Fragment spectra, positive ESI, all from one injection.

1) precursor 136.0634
strong (>30%): 136.0616 [C5H6N5+ (precursor)] 119.0350 [C5H3N4+ (loss of NH3)]
medium (5-30%): 92.0243 [C4H2N3+ (loss of CH4N2)] 65.0131 [C3HN2+ (loss of C2H5N3)]
weak (<5%): 109.0508 [C4H5N4+ (loss of HCN)] 120.0394 94.0410 110.0338 67.0276 112.0529 66.0174 55.0304 53.0376 77.0142 113.9660 71.0486 81.0441 111.0354
Call: The ion is C5H6N5+. Class: Imidazopyrimidines. Observed at 0.9 min.

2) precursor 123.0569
strong (>30%): 123.0551 [C6H7N2O+ (precursor)] 80.0496 [C5H6N+ (loss of HNCO)]
medium (5-30%): 96.0443 [C5H6NO+ (loss of HCN)] 78.0336 [C5H4N+ (loss of CH3NO)] 108.0442
weak (<5%): 52.0191 [C3H2N+ (loss of C3H5NO)] 51.0228 [C4H3+ (loss of C2H4N2O)] 79.0400 53.0384 [C4H5+ (loss of C2H2N2O)] 106.0283 [C6H4NO+ (loss of NH3)] 81.0539 55.9341 117.9575 107.0304 97.0455 72.9369 90.9464 99.9462
Call: Tentative: Nicotinamide (C6H6N2O, [M+H]+), c1cncc(C(N)=O)c1, or a close isomer. Observed at 0.9 min.

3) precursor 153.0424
strong (>30%): 110.0349 [C4H4N3O+ (loss of HNCO)] 136.0138 153.0413 [C5H5N4O2+ (precursor)]
medium (5-30%): 111.0367 109.0515 [C4H5N4+ (loss of CO2)] 81.0078 [C3HN2O+ (loss of C2H4N2O)] 136.0752 80.0493 134.0581 108.0468 138.0547 127.0865 107.0589
weak (<5%): 106.0655 55.0278 122.0590 113.0332 [C4H5N2O2+ (loss of CN2)] 116.9279
Call: Likely formula C5H4N4O2 ([M+H]+, ion C5H5N4O2+). Observed at 0.9 min.
Structure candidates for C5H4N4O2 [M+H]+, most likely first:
Oxypurinol, O=c1nc2[nH][nH]cc-2c(=O)[nH]1: 0.26
7-hydroxy-1H-pyrazolo[5,4-d]pyrimidin-4-one, O=c1ncn(O)c2[nH]ncc12: 0.08
not listed: 0.66

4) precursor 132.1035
strong (>30%): 86.0960 [C5H12N+ (loss of CH2O2)]
medium (5-30%): 69.0705 [C5H9+ (loss of CH5NO2)] 119.0363 72.0806 [C4H10N+ (loss of C2H4O2)] 56.0503 [C3H6N+ (loss of C3H8O2)] 78.9973 113.9651 97.0275 70.0670 97.0087 51.0240 114.9622 128.9824 71.0113 120.0233 59.0485 [C3H7O+ (loss of C3H7NO)] 65.0176 119.9432
Call: Likely formula C6H13NO2 ([M+H]+, ion C6H14NO2+). Class: Carboxylic acids and derivatives. Observed at 0.9 min.
Structure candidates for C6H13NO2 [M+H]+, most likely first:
Isoleucine, CCC(C)C(N)C(=O)O: 0.26
Leucine, CC(C)CC(N)C(=O)O: 0.06
tert-leucine, CC(C)(C)C(N)C(=O)O: 0.06
not listed: 0.62

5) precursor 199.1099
strong (>30%): 123.0547 [C6H7N2O+ (loss of C3H8O2)]
medium (5-30%): 153.1015 [C8H13N2O+ (loss of CH2O2)] 80.0492 [C5H6N+ (loss of C4H9NO3)] 70.0647 [C4H8N+ (loss of C5H7NO3)] 125.0707 [C6H9N2O+ (loss of C3H6O2)] 96.0439 [C5H6NO+ (loss of C4H9NO2)]
weak (<5%): 181.0961 [C9H13N2O2+ (loss of H2O)] 78.0340 163.0870 53.0383 56.0489 97.0764 106.0285 154.1027 98.0589 74.0612 135.0911 158.0019
Call: The ion is C9H15N2O3+. Observed at 1.1 min.

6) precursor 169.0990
strong (>30%): 70.0651 [C4H8N+ (loss of C4H5NO2)] 169.0968 [C8H13N2O2+ (precursor)] 98.0603 [C5H8NO+ (loss of C3H5NO)]
medium (5-30%): 141.1033 138.0546 [C7H8NO2+ (loss of CH5N)] 72.0453 [C3H6NO+ (loss of C5H7NO)] 96.0808 [C6H10N+ (loss of C2H3NO2)] 167.0787 108.0174
weak (<5%): 125.1073 [C7H13N2+ (loss of CO2)] 151.0878 113.1097 154.0729 124.0755 68.0503 139.0550 97.0056 94.0643
Call: The ion is C8H13N2O2+. May be an in-source fragment. Observed at 1.1 min.

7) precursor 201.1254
strong (>30%): 123.0549 [C6H7N2O+ (loss of C3H10O2)] 86.0966 [C5H12N+ (loss of C4H5NO3)] 60.0448 [C2H6NO+ (loss of C7H11NO2)] 128.1058 [C7H14NO+ (loss of C2H3NO2)] 80.0495 [C5H6N+ (loss of C4H11NO3)] 173.1265
medium (5-30%): 114.0905 [C6H12NO+ (loss of C3H5NO2)] 124.0412 201.1215 [C9H17N2O3+ (precursor)] 153.1031 53.0396 155.1163 128.9489 143.0736 124.0570 141.1008 110.0966 [C7H12N+ (loss of C2H5NO3)] 69.0698 [C5H9+ (loss of C4H8N2O3)]
Call: Likely formula C9H16N2O3 ([M+H]+, ion C9H17N2O3+). Observed at 1.2 min.
Structure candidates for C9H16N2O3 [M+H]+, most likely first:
CC(C)CC1N=C(O)C(CO)N=C1O: 0.44
Cyclo-(Ile-Ser), CCC(C)C1NC(=O)C(CO)NC1=O: 0.22
not listed: 0.34

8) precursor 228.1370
strong (>30%): 141.1015 [C7H13N2O+ (loss of C3H5NO2)] 211.1070 [C10H15N2O3+ (loss of NH3)] 169.0970 [C8H13N2O2+ (loss of C2H5NO)] 113.0352 [C4H5N2O2+ (loss of C6H13NO)]
medium (5-30%): 113.1072 [C6H13N2+ (loss of C4H5NO3)] 85.0404 [C3H5N2O+ (loss of C7H13NO2)] 98.0464 86.0961 [C5H12N+ (loss of C5H6N2O3)] 212.1100 69.0696 [C5H9+ (loss of C5H9N3O3)] 96.0794 70.0648 [C4H8N+ (loss of C6H10N2O3)]
weak (<5%): 181.0964 [C9H13N2O2+ (loss of CH5NO)] 84.0807 [C5H10N+ (loss of C5H8N2O3)] 142.1041 159.9699 84.0451 79.0216
Call: Likely formula C10H17N3O3 ([M+H]+, ion C10H18N3O3+). Class: Carboxylic acids and derivatives. Observed at 1.2 min.
Structure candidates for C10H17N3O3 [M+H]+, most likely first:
Cordycedipeptide A, CCC(C)C1NC(=O)C(CC(N)=O)NC1=O: 0.39
CC(C)CC1NC(=O)C(CC(N)=O)NC1=O: 0.20
not listed: 0.41

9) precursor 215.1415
strong (>30%): 169.1329 [C9H17N2O+ (loss of CH2O2)] 158.0597 130.0652 [C9H8N+ (loss of CH11NO3)] 86.0955 [C5H12N+ (loss of C5H7NO3)]
medium (5-30%): 141.1026 [C7H13N2O+ (loss of C3H6O2)] 141.1394 [C8H17N2+ (loss of C2H2O3)] 95.0078 116.0041 86.0032 146.0071 85.0384 [C3H5N2O+ (loss of C7H14O2)] 197.1276 [C10H17N2O2+ (loss of H2O)] 170.1361 142.1248 104.0136 126.1257 141.0665 [C6H9N2O2+ (loss of C4H10O)] 74.0610 [C3H8NO+ (loss of C7H11NO2)]
Call: Likely formula C10H18N2O3 ([M+H]+, ion C10H19N2O3+). Observed at 1.2 min.
Structure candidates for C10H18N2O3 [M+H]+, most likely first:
CC(C)CC1NC(=O)C(C(C)O)NC1=O: 0.07
CC(C)CC1NC(C(C)C(=O)O)NC1=O: 0.04
3-butan-2-yl-6-(1-hydroxyethyl)piperazine-2,5-dione, CCC(C)C1NC(=O)C(C(C)O)NC1=O (in silico): 0.03
not listed: 0.86

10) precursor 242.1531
strong (>30%): 197.1271 [C10H17N2O2+ (loss of CH3NO)] 181.0961 [C9H13N2O2+ (loss of C2H7NO)] 86.0960 [C5H12N+ (loss of C6H8N2O3)] 84.0439 [C4H6NO+ (loss of C7H14N2O2)] 225.1224 [C11H17N2O3+ (loss of NH3)]
medium (5-30%): 129.0651 [C5H9N2O2+ (loss of C6H11NO)] 198.1300 125.0709 [C6H9N2O+ (loss of C5H11NO2)] 141.0647 [C6H9N2O2+ (loss of C5H11NO)] 87.1008 69.0693 [C5H9+ (loss of C6H11N3O3)] 127.0485 70.0654 [C4H8N+ (loss of C7H12N2O3)] 56.0483 [C3H6N+ (loss of C8H14N2O3)] 150.0534 102.9683 226.1244 162.0499
Call: The ion is C11H20N3O3+. Class: Carboxylic acids and derivatives. Observed at 1.2 min.
Structure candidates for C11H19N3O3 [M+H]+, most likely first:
CC(C)CC1NC(=O)C(CCC(N)=O)NC1=O: 0.50
CC(C)CC(NC(=O)C1CCC(=O)N1)C(N)=O: 0.14
not listed: 0.36

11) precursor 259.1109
strong (>30%): 107.0489 [C7H7O+ (loss of C7H8N2O2)] 136.0758 [C8H10NO+ (loss of C6H5NO2)]
medium (5-30%): 70.0649 [C4H8N+ (loss of C10H7NO3)] 197.1279 155.0805 [C7H11N2O2+ (loss of C7H4O)] 91.0542 [C7H7+ (loss of C7H8N2O3)] 125.0709 [C6H9N2O+ (loss of C8H6O2)] 233.1280 154.0732 153.0647 [C7H9N2O2+ (loss of C7H6O)] 245.0889 105.0436 [C6H5N2+ (loss of C8H10O3)] 121.0655 [C8H9O+ (loss of C6H6N2O2)] 203.1162 [C12H15N2O+ (loss of C2O2)] 147.0454
weak (<5%): 134.9548 113.0703 [C5H9N2O+ (loss of C9H6O2)] 203.0804 [C11H11N2O2+ (loss of C3H4O)]
Call: The ion is C14H15N2O3+. Class: Carboxylic acids and derivatives. Observed at 1.3 min.
Structure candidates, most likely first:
O=C1NC(Cc2ccc(O)cc2)C(=O)N2CCC=C12 as [M+H]+: 0.11
O=C1C(Cc2ccc(O)cc2)NC(=O)C2(O)CCCN12 as [M+H-H2O]+ (in silico): 0.04
not listed: 0.85

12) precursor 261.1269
strong (>30%): 107.0492 [C7H7O+ (loss of C7H10N2O2)] 136.0753 [C8H10NO+ (loss of C6H7NO2)] 91.0540 [C7H7+ (loss of C7H10N2O3)] 261.1234 [C14H17N2O3+ (precursor)] 197.1285
medium (5-30%): 155.0805 [C7H11N2O2+ (loss of C7H6O)] 70.0650 [C4H8N+ (loss of C10H9NO3)] 203.0810 [C11H11N2O2+ (loss of C3H6O)] 245.0923 [C13H13N2O3+ (loss of CH4)] 175.0869 [C10H11N2O+ (loss of C4H6O2)] 130.0648 [C9H8N+ (loss of C5H9NO3)] 233.1292 [C13H17N2O2+ (loss of CO)] 154.0734 [C7H10N2O2+•] 137.0779 120.0803 [C8H10N+ (loss of C6H7NO3)] 108.0534 105.0448 [C6H5N2+ (loss of C8H12O3)] 119.0498 [C8H7O+ (loss of C6H10N2O2)]
Call: The ion is C14H17N2O3+. May be an in-source fragment. Observed at 1.3 min.

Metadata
Instrument: Xevo G2 Q-Tof
Run details: treatment: SAHA (HDAC inhibitor); run type: medium control
Study: Stachybotrys at
Repository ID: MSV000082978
